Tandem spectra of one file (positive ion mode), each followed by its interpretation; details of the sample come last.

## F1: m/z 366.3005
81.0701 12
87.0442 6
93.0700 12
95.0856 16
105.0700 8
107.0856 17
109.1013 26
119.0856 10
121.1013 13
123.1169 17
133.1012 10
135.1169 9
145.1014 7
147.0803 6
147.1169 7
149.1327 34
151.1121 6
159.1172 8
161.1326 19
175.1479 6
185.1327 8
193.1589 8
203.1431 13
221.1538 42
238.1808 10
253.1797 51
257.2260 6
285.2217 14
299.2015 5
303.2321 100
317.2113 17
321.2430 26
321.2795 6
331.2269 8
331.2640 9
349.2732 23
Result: The ion is C22H40NO3+. tR 10.3 min.
Assigned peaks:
  m/z 81.0701 C6H9+
  m/z 87.0442 C4H7O2+
  m/z 93.0700 C7H9+
  m/z 95.0856 C7H11+
  m/z 105.0700 C8H9+
  m/z 107.0856 C8H11+
  m/z 109.1013 C8H13+
  m/z 119.0856 C9H11+
  m/z 121.1013 C9H13+
  m/z 123.1169 C9H15+
  m/z 133.1012 C10H13+
  m/z 135.1169 C10H15+
  m/z 145.1014 C11H13+
  m/z 147.0803 C10H11O+
  m/z 147.1169 C11H15+
  m/z 149.1327 C11H17+
  m/z 151.1121 C10H15O+
  m/z 159.1172 C12H15+
  m/z 161.1326 C12H17+
  m/z 175.1479 C13H19+
  m/z 185.1327 C14H17+
  m/z 193.1589 C13H21O+
  m/z 221.1538 C14H21O2+
  m/z 238.1808 C14H24NO2+
  m/z 253.1797 C15H25O3+
  m/z 257.2260 C19H29+
  m/z 285.2217 C20H29O+ (loss of C2H11NO2)
  m/z 303.2321 C20H31O2+ (loss of C2H9NO)
  m/z 321.2430 C20H33O3+ (loss of C2H7N)
  m/z 321.2795 C21H37O2+ (loss of CH3NO)
  m/z 331.2640 C22H35O2+ (loss of H2O + NH3)
  m/z 349.2732 C22H37O3+ (loss of NH3)

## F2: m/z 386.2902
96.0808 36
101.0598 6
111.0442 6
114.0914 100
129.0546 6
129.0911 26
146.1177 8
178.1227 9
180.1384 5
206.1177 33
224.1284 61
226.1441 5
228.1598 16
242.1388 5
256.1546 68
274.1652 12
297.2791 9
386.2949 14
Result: C21H40NO5+; most likely C21H39NO5 as [M+H]+. No structure assigned. tR 10.4 min.
Assigned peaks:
  m/z 96.0808 C6H10N+
  m/z 101.0598 C5H9O2+
  m/z 111.0442 C6H7O2+
  m/z 114.0914 C6H12NO+
  m/z 129.0546 C6H9O3+
  m/z 129.0911 C7H13O2+
  m/z 146.1177 C7H16NO2+
  m/z 178.1227 C11H16NO+
  m/z 180.1384 C11H18NO+
  m/z 206.1177 C12H16NO2+
  m/z 226.1441 C12H20NO3+
  m/z 228.1598 C12H22NO3+
  m/z 242.1388 C12H20NO4+
  m/z 256.1546 C13H22NO4+
  m/z 274.1652 C13H24NO5+
  m/z 297.2791 C19H37O2+ (loss of C2H3NO3)
  m/z 386.2949 C21H40NO5+ precursor

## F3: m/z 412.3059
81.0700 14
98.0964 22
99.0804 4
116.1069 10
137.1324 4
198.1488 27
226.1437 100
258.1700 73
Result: The ion is C23H42NO5+. tR 10.4 min.
Assigned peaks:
  m/z 81.0700 C6H9+
  m/z 98.0964 C6H12N+
  m/z 99.0804 C6H11O+
  m/z 116.1069 C6H14NO+
  m/z 137.1324 C10H17+
  m/z 198.1488 C11H20NO2+
  m/z 226.1437 C12H20NO3+
  m/z 258.1700 C13H24NO4+

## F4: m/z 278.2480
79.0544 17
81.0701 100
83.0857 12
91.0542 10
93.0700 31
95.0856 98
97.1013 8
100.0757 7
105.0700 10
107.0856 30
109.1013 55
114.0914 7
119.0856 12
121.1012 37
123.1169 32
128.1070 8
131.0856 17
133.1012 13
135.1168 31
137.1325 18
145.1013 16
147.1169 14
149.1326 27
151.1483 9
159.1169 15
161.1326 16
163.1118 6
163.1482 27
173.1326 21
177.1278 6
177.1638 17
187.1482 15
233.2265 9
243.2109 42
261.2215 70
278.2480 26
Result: The ion is C18H32NO+. tR 10.4 min.
Assigned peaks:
  m/z 79.0544 C6H7+
  m/z 81.0701 C6H9+
  m/z 83.0857 C6H11+
  m/z 91.0542 C7H7+
  m/z 93.0700 C7H9+
  m/z 95.0856 C7H11+
  m/z 97.1013 C7H13+
  m/z 100.0757 C5H10NO+
  m/z 105.0700 C8H9+
  m/z 107.0856 C8H11+
  m/z 109.1013 C8H13+
  m/z 114.0914 C6H12NO+
  m/z 119.0856 C9H11+
  m/z 121.1012 C9H13+
  m/z 123.1169 C9H15+
  m/z 128.1070 C7H14NO+
  m/z 131.0856 C10H11+
  m/z 133.1012 C10H13+
  m/z 135.1168 C10H15+
  m/z 137.1325 C10H17+
  m/z 145.1013 C11H13+
  m/z 147.1169 C11H15+
  m/z 149.1326 C11H17+
  m/z 151.1483 C11H19+
  m/z 161.1326 C12H17+
  m/z 163.1118 C11H15O+
  m/z 163.1482 C12H19+
  m/z 177.1278 C12H17O+
  m/z 177.1638 C13H21+
  m/z 233.2265 C17H29+ (loss of CH3NO)
  m/z 243.2109 C18H27+ (loss of H2O + NH3)
  m/z 261.2215 C18H29O+ (loss of NH3)
  m/z 278.2480 C18H32NO+ precursor

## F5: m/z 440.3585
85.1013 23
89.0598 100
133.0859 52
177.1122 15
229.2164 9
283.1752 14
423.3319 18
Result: C22H50NO7+; most likely C22H46O7 as [M+NH4]+. No structure assigned. tR 10.4 min.
Assigned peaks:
  m/z 85.1013 C6H13+
  m/z 89.0598 C4H9O2+
  m/z 133.0859 C6H13O3+
  m/z 177.1122 C8H17O4+
  m/z 229.2164 C14H29O2+
  m/z 283.1752 C12H27O7+
  m/z 423.3319 C22H47O7+ (loss of NH3)
Ranked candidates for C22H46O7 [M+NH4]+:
  CCCCCCCCCCOCCOCCOCCOCCOCCOCCO, p=0.45
  CC(C)CCCCCCCOCCOCCOCCOCCOCCOCCO, p=0.06
  other, p=0.49

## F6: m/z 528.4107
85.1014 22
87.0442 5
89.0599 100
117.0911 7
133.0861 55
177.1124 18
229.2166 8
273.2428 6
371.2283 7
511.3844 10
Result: C26H58NO9+; most likely C26H54O9 as [M+NH4]+. No structure assigned. tR 10.4 min.
Assigned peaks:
  m/z 85.1014 C6H13+
  m/z 87.0442 C4H7O2+
  m/z 89.0599 C4H9O2+
  m/z 117.0911 C6H13O2+
  m/z 133.0861 C6H13O3+
  m/z 177.1124 C8H17O4+
  m/z 229.2166 C14H29O2+
  m/z 273.2428 C16H33O3+
  m/z 371.2283 C16H35O9+
  m/z 511.3844 C26H55O9+ (loss of NH3)
Ranked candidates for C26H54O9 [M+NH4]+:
  CCCCCCCCCCOCCOCCOCCOCCOCCOCCOCCOCCO, p=0.46
  CC(C)CCCCCCCOCCOCCOCCOCCOCCOCCOCCOCCO, p=0.05
  other, p=0.49

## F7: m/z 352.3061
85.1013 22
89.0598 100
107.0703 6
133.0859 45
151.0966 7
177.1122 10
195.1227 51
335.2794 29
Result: C18H42NO5+; most likely C18H38O5 as [M+NH4]+. No structure assigned. Likely class: Organooxygen compounds. tR 10.4 min.
Assigned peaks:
  m/z 85.1013 C6H13+
  m/z 107.0703 C4H11O3+
  m/z 151.0966 C6H15O4+
  m/z 195.1227 C8H19O5+
  m/z 335.2794 C18H39O5+ (loss of NH3)
Ranked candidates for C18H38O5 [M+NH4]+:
  2-[2-[2-(2-decoxyethoxy)ethoxy]ethoxy]ethanol, CCCCCCCCCCOCCOCCOCCOCCO, p=0.37
  2-[2-[2-[2-(8-methylnonoxy)ethoxy]ethoxy]ethoxy]ethanol, CC(C)CCCCCCCOCCOCCOCCOCCO, p=0.05
  other, p=0.58

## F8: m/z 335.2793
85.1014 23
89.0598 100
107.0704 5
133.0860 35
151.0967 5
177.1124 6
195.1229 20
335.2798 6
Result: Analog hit: Tetraethyleneglycol monobutyl ether | CCCCOCCOCCOCCOCCO | [M+H]+ | delta +84.0939 | +C6H12. Ion C18H39O5+, neutral C18H38O5. The link is tentative. May be an in-source fragment of F7. tR 10.4 min.
Assigned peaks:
  m/z 107.0704 C4H11O3+
  m/z 151.0967 C6H15O4+
  m/z 195.1229 C8H19O5+
  m/z 335.2798 C18H39O5+ precursor

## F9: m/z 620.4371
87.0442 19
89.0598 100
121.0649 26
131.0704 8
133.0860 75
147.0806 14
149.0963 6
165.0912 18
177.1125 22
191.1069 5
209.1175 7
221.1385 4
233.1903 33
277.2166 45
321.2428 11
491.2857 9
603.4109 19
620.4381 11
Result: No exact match. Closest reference: Nonoxynol-9, CCCCCCCCCc1ccc(OCCOCCOCCOCCOCCOCCOCCOCCOCCO)cc1 ([M+NH4]+ 634.4525), shifted by -14.0157 (-CH2). So [M+NH4]+ of C32H58O10. Suggests one CH2 fewer (demethylated form or lower homolog). The scaffold is a hypothesis. tR 10.4 min.
Assigned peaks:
  m/z 87.0442 C4H7O2+
  m/z 89.0598 C4H9O2+
  m/z 121.0649 C8H9O+
  m/z 131.0704 C6H11O3+
  m/z 133.0860 C6H13O3+
  m/z 147.0806 C10H11O+
  m/z 149.0963 C10H13O+
  m/z 165.0912 C10H13O2+
  m/z 177.1125 C8H17O4+
  m/z 191.1069 C12H15O2+
  m/z 209.1175 C12H17O3+
  m/z 221.1385 C10H21O5+
  m/z 233.1903 C16H25O+
  m/z 277.2166 C18H29O2+
  m/z 321.2428 C20H33O3+
  m/z 491.2857 C24H43O10+
  m/z 603.4109 C32H59O10+ (loss of NH3)
  m/z 620.4381 C32H62NO10+ precursor

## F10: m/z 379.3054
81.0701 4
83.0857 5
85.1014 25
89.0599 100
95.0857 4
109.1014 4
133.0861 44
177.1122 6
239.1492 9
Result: The ion is C20H43O6+. Likely class: Organooxygen compounds. tR 10.5 min.
Assigned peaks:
  m/z 81.0701 C6H9+
  m/z 83.0857 C6H11+
  m/z 85.1014 C6H13+
  m/z 89.0599 C4H9O2+
  m/z 95.0857 C7H11+
  m/z 109.1014 C8H13+
  m/z 133.0861 C6H13O3+
  m/z 177.1122 C8H17O4+
  m/z 239.1492 C10H23O6+

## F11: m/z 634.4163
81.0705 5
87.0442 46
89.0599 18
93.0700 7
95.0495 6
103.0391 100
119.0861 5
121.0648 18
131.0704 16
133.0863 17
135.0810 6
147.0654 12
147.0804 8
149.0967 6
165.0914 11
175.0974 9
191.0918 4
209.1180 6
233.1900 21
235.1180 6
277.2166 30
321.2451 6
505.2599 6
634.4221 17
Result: C32H60NO11+; most likely C32H56O11 as [M+NH4]+. No structure assigned. tR 10.5 min.
Assigned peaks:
  m/z 81.0705 C6H9+
  m/z 87.0442 C4H7O2+
  m/z 89.0599 C4H9O2+
  m/z 93.0700 C7H9+
  m/z 95.0495 C6H7O+
  m/z 103.0391 C4H7O3+
  m/z 119.0861 C9H11+
  m/z 121.0648 C8H9O+
  m/z 131.0704 C6H11O3+
  m/z 133.0863 C6H13O3+
  m/z 135.0810 C9H11O+
  m/z 147.0654 C6H11O4+
  m/z 147.0804 C10H11O+
  m/z 149.0967 C10H13O+
  m/z 165.0914 C10H13O2+
  m/z 175.0974 C8H15O4+
  m/z 191.0918 C8H15O5+
  m/z 209.1180 C12H17O3+
  m/z 233.1900 C16H25O+
  m/z 235.1180 C10H19O6+
  m/z 277.2166 C18H29O2+
  m/z 634.4221 C32H60NO11+ precursor
Ranked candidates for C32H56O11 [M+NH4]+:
  CC(C)(C)CC(C)(C)c1ccc(OCCOCCOCCOCCOCCOCCOCCOCCOCC(=O)O)cc1 (in silico), p=0.09
  CCCCCCCCc1ccccc1OCCOCCOCCOCCOCCOCCOCCOCCOCC(=O)O, p=0.06
  CCCCCCCCc1ccc(OCCOCCOCCOCCOCCOCCOCCOCCOCC(=O)O)cc1, p=0.03
  other, p=0.82

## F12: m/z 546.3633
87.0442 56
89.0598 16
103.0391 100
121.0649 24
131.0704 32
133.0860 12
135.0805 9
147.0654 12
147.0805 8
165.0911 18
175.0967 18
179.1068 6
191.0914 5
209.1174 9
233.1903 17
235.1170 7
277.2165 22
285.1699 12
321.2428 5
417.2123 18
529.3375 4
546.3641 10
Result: C28H52NO9+; most likely C28H48O9 as [M+NH4]+. No structure assigned. tR 10.5 min.
Assigned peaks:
  m/z 87.0442 C4H7O2+
  m/z 89.0598 C4H9O2+
  m/z 103.0391 C4H7O3+
  m/z 121.0649 C8H9O+
  m/z 131.0704 C6H11O3+
  m/z 133.0860 C6H13O3+
  m/z 135.0805 C9H11O+
  m/z 147.0654 C6H11O4+
  m/z 147.0805 C10H11O+
  m/z 165.0911 C10H13O2+
  m/z 175.0967 C8H15O4+
  m/z 179.1068 C11H15O2+
  m/z 191.0914 C8H15O5+
  m/z 209.1174 C12H17O3+
  m/z 233.1903 C16H25O+
  m/z 235.1170 C10H19O6+
  m/z 277.2165 C18H29O2+
  m/z 285.1699 C15H25O5+
  m/z 321.2428 C20H33O3+
  m/z 417.2123 C20H33O9+
  m/z 529.3375 C28H49O9+ (loss of NH3)
  m/z 546.3641 C28H52NO9+ precursor
Ranked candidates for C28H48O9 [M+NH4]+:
  CC(C)(C)CC(C)(C)c1ccc(OCCOCCOCCOCCOCCOCCOCC(=O)O)cc1 (in silico), p=0.22
  CCCCCCCCc1ccc(OCCOCCOCCOCCOCCOCCOCC(=O)O)cc1, p=0.06
  other, p=0.72

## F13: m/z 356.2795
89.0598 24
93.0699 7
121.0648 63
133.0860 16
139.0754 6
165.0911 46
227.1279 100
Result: The ion is C20H38NO4+. tR 10.5 min.
Assigned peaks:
  m/z 93.0699 C7H9+
  m/z 121.0648 C8H9O+
  m/z 139.0754 C8H11O2+
  m/z 165.0911 C10H13O2+
  m/z 227.1279 C12H19O4+

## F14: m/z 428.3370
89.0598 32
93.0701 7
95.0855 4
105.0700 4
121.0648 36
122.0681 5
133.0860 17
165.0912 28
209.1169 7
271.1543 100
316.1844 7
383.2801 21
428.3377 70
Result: C24H46NO5+; most likely C24H42O5 as [M+NH4]+. No structure assigned. tR 10.5 min.
Assigned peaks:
  m/z 93.0701 C7H9+
  m/z 95.0855 C7H11+
  m/z 105.0700 C8H9+
  m/z 121.0648 C8H9O+
  m/z 165.0912 C10H13O2+
  m/z 209.1169 C12H17O3+
  m/z 271.1543 C14H23O5+
  m/z 383.2801 C22H39O5+ (loss of C2H7N)
  m/z 428.3377 C24H46NO5+ precursor
Ranked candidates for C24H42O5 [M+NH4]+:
  CCOCCOCCOCCOCCOc1ccc(C(C)(C)CC(C)(C)C)cc1, p=0.30
  other, p=0.70

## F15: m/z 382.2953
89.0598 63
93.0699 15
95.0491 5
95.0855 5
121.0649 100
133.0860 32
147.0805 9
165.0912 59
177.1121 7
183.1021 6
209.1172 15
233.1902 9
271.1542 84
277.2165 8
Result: The ion is C22H40NO4+. tR 10.5 min.
Assigned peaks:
  m/z 93.0699 C7H9+
  m/z 95.0491 C6H7O+
  m/z 95.0855 C7H11+
  m/z 121.0649 C8H9O+
  m/z 147.0805 C10H11O+
  m/z 165.0912 C10H13O2+
  m/z 183.1021 C10H15O3+
  m/z 209.1172 C12H17O3+
  m/z 233.1902 C16H25O+
  m/z 277.2165 C18H29O2+

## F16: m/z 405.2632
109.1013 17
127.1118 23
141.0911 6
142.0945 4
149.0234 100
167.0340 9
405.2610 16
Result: C24H37O5+; most likely C24H36O5 as [M+H]+. No structure assigned. tR 10.5 min.
Assigned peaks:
  m/z 109.1013 C8H13+
  m/z 127.1118 C8H15O+
  m/z 141.0911 C8H13O2+
  m/z 149.0234 C8H5O3+
  m/z 167.0340 C8H7O4+
  m/z 405.2610 C24H37O5+ precursor
Ranked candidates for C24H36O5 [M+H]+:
  2-O-octanoyl 1-O-octyl benzene-1,2-dicarboxylate, CCCCCCCCOC(=O)c1ccccc1C(=O)OC(=O)CCCCCCC, p=0.07
  CCCCC(CC)COC(=O)c1ccccc1C(=O)OCC(CC)CCC(C)=O (in silico), p=0.05
  CCCCCCCCOC(=O)c1ccccc1C(=O)OCCCCCCCC=O (in silico), p=0.03
  other, p=0.85

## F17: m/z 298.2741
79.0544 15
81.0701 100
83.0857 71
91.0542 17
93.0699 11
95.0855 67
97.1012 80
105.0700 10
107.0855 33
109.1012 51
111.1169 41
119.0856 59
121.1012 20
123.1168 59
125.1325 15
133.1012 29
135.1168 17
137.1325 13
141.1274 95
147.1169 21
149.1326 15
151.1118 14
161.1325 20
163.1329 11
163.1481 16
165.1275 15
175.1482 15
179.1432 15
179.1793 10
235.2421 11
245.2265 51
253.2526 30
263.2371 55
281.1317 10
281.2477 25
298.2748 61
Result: The ion is C18H36NO2+. Likely class: Fatty Acyls. tR 10.5 min.
Assigned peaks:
  m/z 79.0544 C6H7+
  m/z 81.0701 C6H9+
  m/z 83.0857 C6H11+
  m/z 91.0542 C7H7+
  m/z 93.0699 C7H9+
  m/z 95.0855 C7H11+
  m/z 97.1012 C7H13+
  m/z 105.0700 C8H9+
  m/z 107.0855 C8H11+
  m/z 109.1012 C8H13+
  m/z 111.1169 C8H15+
  m/z 119.0856 C9H11+
  m/z 121.1012 C9H13+
  m/z 123.1168 C9H15+
  m/z 125.1325 C9H17+
  m/z 133.1012 C10H13+
  m/z 135.1168 C10H15+
  m/z 137.1325 C10H17+
  m/z 141.1274 C9H17O+
  m/z 147.1169 C11H15+
  m/z 149.1326 C11H17+
  m/z 151.1118 C10H15O+
  m/z 161.1325 C12H17+
  m/z 163.1481 C12H19+
  m/z 179.1793 C13H23+
  m/z 235.2421 C17H31+ (loss of CH5NO2)
  m/z 245.2265 C18H29+ (loss of 2 H2O + NH3)
  m/z 253.2526 C17H33O+ (loss of CH3NO)
  m/z 263.2371 C18H31O+ (loss of H2O + NH3)
  m/z 281.2477 C18H33O2+ (loss of NH3)
  m/z 298.2748 C18H36NO2+ precursor

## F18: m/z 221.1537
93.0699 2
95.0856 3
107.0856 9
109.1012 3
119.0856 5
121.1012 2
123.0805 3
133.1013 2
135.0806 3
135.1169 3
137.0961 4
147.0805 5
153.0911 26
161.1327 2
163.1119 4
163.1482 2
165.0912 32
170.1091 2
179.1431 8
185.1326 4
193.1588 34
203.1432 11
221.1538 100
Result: The ion is C14H21O2+. tR 10.6 min.
Assigned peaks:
  m/z 93.0699 C7H9+
  m/z 95.0856 C7H11+
  m/z 107.0856 C8H11+
  m/z 109.1012 C8H13+
  m/z 119.0856 C9H11+
  m/z 121.1012 C9H13+
  m/z 123.0805 C8H11O+ (loss of C6H10O)
  m/z 133.1013 C10H13+ (loss of C4H8O2)
  m/z 135.0806 C9H11O+ (loss of C5H10O)
  m/z 135.1169 C10H15+ (loss of C4H6O2)
  m/z 137.0961 C9H13O+ (loss of C5H8O)
  m/z 147.0805 C10H11O+ (loss of C4H10O)
  m/z 153.0911 C9H13O2+ (loss of C5H8)
  m/z 161.1327 C12H17+ (loss of C2H4O2)
  m/z 163.1119 C11H15O+ (loss of C3H6O)
  m/z 163.1482 C12H19+ (loss of C2H2O2)
  m/z 165.0912 C10H13O2+ (loss of C4H8)
  m/z 179.1431 C12H19O+ (loss of C2H2O)
  m/z 185.1326 C14H17+ (loss of 2 H2O)
  m/z 193.1588 C13H21O+ (loss of CO)
  m/z 203.1432 C14H19O+ (loss of H2O)
  m/z 221.1538 C14H21O2+ precursor

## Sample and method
Source given for the study: environmental samples
Mass spectrometer: Q Exactive
Study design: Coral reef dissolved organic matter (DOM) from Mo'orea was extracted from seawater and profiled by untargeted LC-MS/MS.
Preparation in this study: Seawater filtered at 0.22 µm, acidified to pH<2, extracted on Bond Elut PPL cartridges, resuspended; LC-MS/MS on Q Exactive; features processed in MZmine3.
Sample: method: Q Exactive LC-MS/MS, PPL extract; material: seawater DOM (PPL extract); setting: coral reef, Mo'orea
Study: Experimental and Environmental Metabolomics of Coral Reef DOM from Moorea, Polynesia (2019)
